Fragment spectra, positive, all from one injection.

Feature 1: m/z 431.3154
strong (>30%): 395.2944 [C27H39O2+] 431.3152 [C27H43O4+ precursor]
medium (5-30%): 97.0653 [C6H9O+] 177.1270 [C12H17O+] 269.1902 [C19H25O+] 367.2933 377.2889 396.3004 413.3040 [C27H41O3+]
weak (<5%): 414.3135 [C27H42O3+•]
Assignment: C27H42O4, [M+H]+: CC(CCCC(C)C1CCC2C3C(O)CC4=CC(=O)CCC4(C)C3CCC12C)C(=O)O or an isomer (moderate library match). Retention 7.7 min.

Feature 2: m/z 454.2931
strong (>30%): 313.2745 [C19H37O3+] 454.2949 [C21H45NO7P+ precursor]
medium (5-30%): 216.0646 282.2831 314.2761 393.2437 436.2819 [C21H43NO6P+]
weak (<5%): 95.0849 394.2462 437.2897
Assignment: LPE 16:0, C21H44NO7P, [M+H]+; lysophosphatidylethanolamine by its class-specific fragments. Retention 7.8 min.

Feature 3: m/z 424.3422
strong (>30%): 424.3423 [C25H46NO4+ precursor]
medium (5-30%): 85.0280 [C4H5O2+]
weak (<5%): 81.0694 83.0858 [C6H11+] 95.0843 97.1003 [C7H13+] 123.1150 144.1019 [C7H14NO2+] 161.1332 245.2253
Assignment: The ion is C25H46NO4+. Retention 7.9 min.

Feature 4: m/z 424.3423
strong (>30%): 424.3430 [C25H46NO4+ precursor]
medium (5-30%): 85.0278 [C4H5O2+]
weak (<5%): 81.0699 83.0850 [C6H11+] 86.0316 95.0863 97.1013 [C7H13+] 109.1016 125.0946 144.1015 [C7H14NO2+]
Assignment: The ion is C25H46NO4+. Retention 7.9 min.

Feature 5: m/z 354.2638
strong (>30%): 182.1181 [C10H16NO2+] 200.1286 [C10H18NO3+] 242.1405 312.2542 354.2639 [C20H36NO4+ precursor]
medium (5-30%): 109.1006 [C8H13+] 136.1122 [C9H14N+] 137.0958 [C9H13O+] 183.1036 [C13H13N+•] 224.1284 [C12H18NO3+]
Assignment: The ion is C20H36NO4+. Retention 7.9 min.

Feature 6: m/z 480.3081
strong (>30%): 339.2885 [C21H39O3+] 480.3087 [C23H47NO7P+ precursor]
medium (5-30%): 115.1118 [C7H15O+] 173.1562 216.0639 [C5H15NO6P+] 308.2971 340.2921 419.2548 [C21H40O6P+] 462.2991 463.3029
Assignment: Fragments are those of a lysophosphatidylethanolamine. Mass fits LPE 18:1, C23H46NO7P, as [M+H]+. The chain is known only by its carbons and double bonds. Retention 7.9 min.

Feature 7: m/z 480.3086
strong (>30%): 339.2898 [C21H39O3+] 480.3097 [C23H47NO7P+ precursor]
medium (5-30%): 104.1070 216.0638 [C5H15NO6P+] 308.2937 [C20H38NO+] 340.2929 419.2562 [C21H40O6P+] 462.2976 [C23H45NO6P+] 463.3026
weak (<5%): 173.1536 [C10H21O2+]
Assignment: Level 3: LPE 18:1 | C23H46NO7P | [M+H]+. The chain is known only by its carbons and double bonds. Retention 8.0 min.

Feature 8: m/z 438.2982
strong (>30%): 266.2836 [C18H36N+] 438.2984 [C21H45NO6P+ precursor]
medium (5-30%): 155.0106 [C3H8O5P+] 267.2894 284.2946 [C18H38NO+] 420.2883 [C21H43NO5P+]
weak (<5%): 285.3022 364.2591 395.2574 421.2867
Assignment: Tentative: LPE O-16:1 (C21H44NO6P, [M+H]+). The chain is known only by its carbons and double bonds. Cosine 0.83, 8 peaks. Retention 8.0 min.

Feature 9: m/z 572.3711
strong (>30%): 184.0735 [C5H15NO4P+]
medium (5-30%): 124.9989 [C2H6O4P+] 185.0758 572.3707 [C30H55NO7P+ precursor]
weak (<5%): 86.0967 104.1068 554.3572 570.3590
Assignment: [M+H]+ of LPC 22:4, C30H54NO7P (rule-based lipid annotation). Retention 8.1 min.

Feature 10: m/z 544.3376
strong (>30%): 104.1073 [C5H14NO+] 184.0734 485.2654 544.3394 [C26H52NNaO7P+ precursor]
medium (5-30%): 86.0970 [C5H12N+] 125.0009 146.9799 339.2881 [C21H39O3+] 486.2665 542.3295
Assignment: The ion is C26H52NNaO7P+. Retention 8.1 min.

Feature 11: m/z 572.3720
strong (>30%): 184.0736 [C5H15NO4P+] 572.3710 [C30H55NO7P+ precursor]
medium (5-30%): 104.1066 [C5H14NO+] 124.9987 570.3546
weak (<5%): 116.0700 180.9574 185.0759 233.1873 569.3150
Assignment: Lipid: LPC 22:4 (C30H54NO7P, [M+H]+). Retention 8.1 min.

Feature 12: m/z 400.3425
strong (>30%): 85.0282 [C4H5O2+] 400.3429 [C23H46NO4+ precursor]
medium (5-30%): 163.0757 [C10H11O2+]
weak (<5%): 81.0719 86.0314 105.0336 [C7H5O+] 144.1023 [C7H14NO2+] 239.2343 341.2704 398.2418
Assignment: Lipid: CAR 16:0 (C23H45NO4, [M+H]+). Retention 8.1 min.

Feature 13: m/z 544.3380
strong (>30%): 104.1070 [C5H14NO+] 184.0731 485.2639 [C23H43NaO7P+] 544.3389 [C26H52NNaO7P+ precursor]
medium (5-30%): 86.0956 [C5H12N+] 339.2884 [C21H39O3+] 486.2688 541.3292 541.8332 542.3287
Assignment: The ion is C26H52NNaO7P+. Retention 8.1 min.

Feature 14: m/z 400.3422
strong (>30%): 85.0282 [C4H5O2+] 400.3424 [C23H46NO4+ precursor]
weak (<5%): 86.0312 105.0343 144.1040 145.1031 163.0756 [C10H11O2+] 341.2683 [C20H37O4+] 342.2701 398.3181
Assignment: The ion is C23H46NO4+. Retention 8.1 min.

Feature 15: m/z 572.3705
strong (>30%): 104.1065 [C5H14NO+] 184.0726 [C5H15NO4P+] 572.3719 [C30H55NO7P+ precursor]
medium (5-30%): 86.0971 [C5H12N+] 124.9981 570.3577
weak (<5%): 161.1303 185.0751 554.3555 555.3734
Assignment: [M+H]+ of LPC 22:4, C30H54NO7P (rule-based lipid annotation). Retention 8.2 min.

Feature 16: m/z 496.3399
strong (>30%): 184.0739 [C5H15NO4P+] 496.3397 [C24H51NO7P+ precursor]
medium (5-30%): 104.1074 [C5H14NO+] 125.0000 [C2H6O4P+] 185.0755 478.3283 [C24H49NO6P+] 494.3135
weak (<5%): 86.0969 166.0601 493.3141
Assignment: [M+H]+ of LPC 16:0, C24H50NO7P (rule-based lipid annotation). Branching and the place of the chain on the backbone are not determined. Retention 8.2 min.

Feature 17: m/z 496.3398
strong (>30%): 184.0736 [C5H15NO4P+] 496.3398 [C24H51NO7P+ precursor]
medium (5-30%): 104.1067 [C5H14NO+] 124.9982 478.3290 [C24H49NO6P+]
weak (<5%): 185.0739 313.2744 337.2727 473.1922 494.3260
Assignment: Lipid: LPC 16:0 (C24H50NO7P, [M+H]+). Retention 8.2 min.

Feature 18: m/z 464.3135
strong (>30%): 292.2994 [C20H38N+] 464.3140 [C23H47NO6P+ precursor]
medium (5-30%): 173.0224 293.3036 310.3123 390.2784 446.3042
weak (<5%): 155.0083 184.0735 [C5H15NO4P+] 311.3136
Assignment: Ion C23H47NO6P+, likely [M+H]+ of C23H46NO6P; structure open. Retention 8.2 min.
Ranked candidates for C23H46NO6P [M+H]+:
- CCCCCC=CCC=CCCCCCCCCNCCOP(=O)(O)OCC(O)CO (in silico) 0.14
- other 0.86

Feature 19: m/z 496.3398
strong (>30%): 104.1071 [C5H14NO+] 184.0729 [C5H15NO4P+] 496.3403 [C24H51NO7P+ precursor]
medium (5-30%): 86.0960 [C5H12N+] 125.0003 [C2H6O4P+] 185.0795 313.2711 478.3325 494.3153
weak (<5%): 98.9840
Assignment: LPC 16:0, C24H50NO7P, [M+H]+; lysophosphatidylcholine by its class-specific fragments. Retention 8.2 min.

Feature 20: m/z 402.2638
strong (>30%): 158.0961 [C11H12N+] 402.2639 [C24H36NO4+ precursor]
medium (5-30%): 85.0283 [C4H5O2+] 130.0652 [C9H8N+] 143.0729 [C10H9N+•] 159.1035 [C11H13N+•] 172.1124 [C12H14N+] 287.1880 [C18H25NO2+•] 356.2557 400.3412
Assignment: The ion is C24H36NO4+. Retention 8.3 min.

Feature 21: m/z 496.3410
strong (>30%): 104.1062 [C5H14NO+] 184.0733 [C5H15NO4P+] 494.3605 496.3391 [C24H51NO7P+ precursor]
medium (5-30%): 86.0963 [C5H12N+] 124.9997 [C2H6O4P+] 166.0602 240.1000 [C8H19NO5P+]
weak (<5%): 181.0255 [C5H10O5P+] 478.3210
Assignment: [M+H]+ of LPC 16:0, C24H50NO7P (rule-based lipid annotation). Retention 8.3 min.

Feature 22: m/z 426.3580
strong (>30%): 426.3585 [C25H48NO4+ precursor]
medium (5-30%): 85.0279 [C4H5O2+]
weak (<5%): 86.0315 144.1011 [C7H14NO2+] 254.1366 265.2521 283.2022 297.2085 367.2856 368.2843
Assignment: The ion is C25H48NO4+. Retention 8.4 min.

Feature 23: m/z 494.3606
strong (>30%): 104.1068 [C5H14NO+] 184.0730 [C5H15NO4P+] 494.3599 [C25H53NO6P+ precursor]
medium (5-30%): 86.0960 [C5H12N+] 125.0003 [C2H6O4P+] 166.0626 [C5H13NO3P+] 181.0260 [C5H10O5P+] 240.1003 [C8H19NO5P+]
weak (<5%): 185.0764 478.3230
Assignment: Ion C25H53NO6P+, likely [M+H]+ of C25H52NO6P; structure open. Retention 8.4 min.

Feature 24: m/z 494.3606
strong (>30%): 104.1066 [C5H14NO+] 184.0735 [C5H15NO4P+] 494.3615 [C25H53NO6P+ precursor]
medium (5-30%): 86.0963 [C5H12N+] 124.9992 [C2H6O4P+] 166.0639 240.0997 [C8H19NO5P+]
weak (<5%): 181.0251 [C5H10O5P+] 313.2726 [C19H37O3+] 353.3118
Assignment: Ion C25H53NO6P+, likely [M+H]+ of C25H52NO6P; structure open. Retention 8.4 min.

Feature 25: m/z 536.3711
strong (>30%): 184.0735 [C5H15NO4P+] 536.3716 [C27H55NO7P+ precursor]
medium (5-30%): 104.1078 [C5H14NO+] 125.0012 173.1549 518.3678
weak (<5%): 86.0959 [C5H12N+] 185.0727 353.3043 [C22H41O3+] 534.3113
Assignment: Lipid: LPC 19:1 (C27H54NO7P, [M+H]+). Double-bond position and branching are not determined. Retention 8.4 min.

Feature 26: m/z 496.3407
strong (>30%): 104.1076 [C5H14NO+] 184.0741 [C5H15NO4P+] 494.3592 496.3411 [C24H51NO7P+ precursor]
medium (5-30%): 124.9997 [C2H6O4P+] 166.0621 [C5H13NO3P+] 181.0263 [C5H10O5P+] 185.0741
weak (<5%): 434.2806 478.3307
Assignment: Lipid: LPC 16:0 (C24H50NO7P, [M+H]+). Retention 8.4 min.

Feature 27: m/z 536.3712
strong (>30%): 184.0733 [C5H15NO4P+] 536.3709 [C27H55NO7P+ precursor]
medium (5-30%): 104.1073 [C5H14NO+] 115.1124 [C7H15O+] 125.0014 173.1535 [C10H21O2+] 518.3575
weak (<5%): 86.0949 353.3079 533.3497
Assignment: LPC 19:1, C27H54NO7P, [M+H]+; lysophosphatidylcholine by its class-specific fragments. Retention 8.5 min.

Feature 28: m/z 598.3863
strong (>30%): 104.1070 [C5H14NO+] 124.9991 [C2H6O4P+] 184.0732 [C5H15NO4P+] 313.1503 341.3062 598.3859 [C32H57NO7P+ precursor]
medium (5-30%): 86.0964 [C5H12N+] 185.0737 342.3125 580.3754 [C32H55NO6P+]
Assignment: lysophosphatidylcholine; LPC 24:5; C32H56NO7P; [M+H]+. Retention 8.5 min.

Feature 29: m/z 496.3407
strong (>30%): 104.1076 [C5H14NO+] 184.0737 [C5H15NO4P+] 496.3410 [C24H51NO7P+ precursor]
medium (5-30%): 86.0610 86.0932 124.9977 185.0786 478.3286 [C24H49NO6P+] 494.3611
weak (<5%): 493.2088
Assignment: Level 3: LPC 16:0 | C24H50NO7P | [M+H]+. Retention 8.6 min.

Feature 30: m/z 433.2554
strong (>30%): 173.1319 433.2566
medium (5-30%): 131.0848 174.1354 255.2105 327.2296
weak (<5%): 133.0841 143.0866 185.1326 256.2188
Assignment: Not annotated. Retention 8.7 min.

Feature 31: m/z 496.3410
strong (>30%): 184.0728 [C5H15NO4P+] 496.3389 [C24H51NO7P+ precursor]
medium (5-30%): 79.0533 [C6H7+] 104.1062 [C5H14NO+] 185.0757 327.1965 478.3364 493.2916 494.3048 494.3566
Assignment: lysophosphatidylcholine; LPC 16:0; C24H50NO7P; [M+H]+. The spectrum gives chain length, not branching or attachment site. Retention 8.8 min.

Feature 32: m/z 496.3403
strong (>30%): 184.0733 [C5H15NO4P+] 327.1996 496.3384 [C24H51NO7P+ precursor]
medium (5-30%): 86.0969 [C5H12N+] 89.0591 104.1065 [C5H14NO+] 125.0017 322.1626 493.2776 494.3456
Assignment: lysophosphatidylcholine; LPC 16:0; C24H50NO7P; [M+H]+. Branching and the place of the chain on the backbone are not determined. Retention 8.8 min.

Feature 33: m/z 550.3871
strong (>30%): 184.0740 [C5H15NO4P+] 550.3875 [C28H57NO7P+ precursor]
medium (5-30%): 104.1071 [C5H14NO+] 124.9997 [C2H6O4P+]
weak (<5%): 86.0956 [C5H12N+] 185.0754 333.2426 532.3751 [C28H55NO6P+] 547.3521 547.3994
Assignment: [M+H]+ of LPC 20:1, C28H56NO7P (rule-based lipid annotation). Retention 8.8 min.

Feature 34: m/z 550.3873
strong (>30%): 104.1068 [C5H14NO+] 184.0734 [C5H15NO4P+] 550.3884 [C28H57NO7P+ precursor]
medium (5-30%): 124.9995 [C2H6O4P+] 185.0757 532.3757 [C28H55NO6P+]
weak (<5%): 86.0965 [C5H12N+] 258.1079 367.3214 533.3859
Assignment: Fragments are those of a lysophosphatidylcholine. Mass fits LPC 20:1, C28H56NO7P, as [M+H]+. Retention 8.9 min.

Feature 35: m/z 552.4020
strong (>30%): 104.1070 [C5H14NO+] 184.0730 [C5H15NO4P+] 550.3851 552.4033 [C28H59NO7P+ precursor]
medium (5-30%): 124.9998 [C2H6O4P+] 185.0749
weak (<5%): 86.0985 258.1096 533.3901 534.3847
Assignment: Fragments are those of a lysophosphatidylcholine. Mass fits LPC 20:0, C28H58NO7P, as [M+H]+. Retention 8.9 min.

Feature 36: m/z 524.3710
strong (>30%): 104.1063 [C5H14NO+] 184.0737 [C5H15NO4P+] 524.3723 [C26H55NO7P+ precursor]
medium (5-30%): 124.9992 [C2H6O4P+] 341.3073 506.3571 521.3066 521.3412 522.3094 522.3557
Assignment: lysophosphatidylcholine; LPC 18:0; C26H54NO7P; [M+H]+. Retention 9.1 min.

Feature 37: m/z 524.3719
strong (>30%): 184.0733 [C5H15NO4P+] 524.3718 [C26H55NO7P+ precursor]
medium (5-30%): 86.0949 104.1072 [C5H14NO+] 125.0010 521.3099 522.3058 522.3593
weak (<5%): 166.0636 [C5H13NO3P+] 486.7714
Assignment: LPC 18:0, C26H54NO7P, [M+H]+; lysophosphatidylcholine by its class-specific fragments. Retention 9.1 min.

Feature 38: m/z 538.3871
strong (>30%): 104.1071 [C5H14NO+] 184.0728 [C5H15NO4P+] 536.4070 538.3879 [C27H57NO7P+ precursor]
medium (5-30%): 86.0966 [C5H12N+] 105.1096 124.9980 185.0742
weak (<5%): 186.0756 520.3700
Assignment: LPC 19:0, C27H56NO7P, [M+H]+; lysophosphatidylcholine by its class-specific fragments. Retention 9.1 min.

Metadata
Species: Homo sapiens
MS platform: maXis 4G
Preparation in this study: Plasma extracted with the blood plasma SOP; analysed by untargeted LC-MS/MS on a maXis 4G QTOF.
Clinical group: healthy
Material: blood plasma
Title: Nobel twin study blood plasma
Accession: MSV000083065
